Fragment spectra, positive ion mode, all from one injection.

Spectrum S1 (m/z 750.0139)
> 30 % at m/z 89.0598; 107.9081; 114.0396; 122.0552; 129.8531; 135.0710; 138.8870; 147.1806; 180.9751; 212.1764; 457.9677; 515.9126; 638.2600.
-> No confident match or formula. Observed at 68 s. CE 35.

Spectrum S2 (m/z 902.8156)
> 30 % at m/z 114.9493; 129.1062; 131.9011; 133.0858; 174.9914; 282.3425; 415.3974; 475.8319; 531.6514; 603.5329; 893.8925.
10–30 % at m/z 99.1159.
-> Level 3: TG 54:3 | C57H104O6 | [M+NH4]+. Observed at 55 s. CE 35.
Peak formulas, by exact mass: 99.1159: C7H15+ | 603.5329: C39H71O4+

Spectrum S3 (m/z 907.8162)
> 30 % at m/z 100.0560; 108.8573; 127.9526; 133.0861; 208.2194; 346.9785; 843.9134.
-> No annotation. Observed at 61 s. CE 35.

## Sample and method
Sample origin: Homo sapiens
Mass spectrometer: Obitrap ID-X Tribrid
Study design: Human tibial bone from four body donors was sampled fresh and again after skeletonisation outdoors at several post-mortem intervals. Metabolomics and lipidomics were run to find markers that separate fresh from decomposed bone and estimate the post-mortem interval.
Time: 2-10 days (fresh, pre-placement)
Method: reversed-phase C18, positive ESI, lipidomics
Decomposition stage: Fresh
Clinical group: deceased body donor
Material: tibial bone
Title: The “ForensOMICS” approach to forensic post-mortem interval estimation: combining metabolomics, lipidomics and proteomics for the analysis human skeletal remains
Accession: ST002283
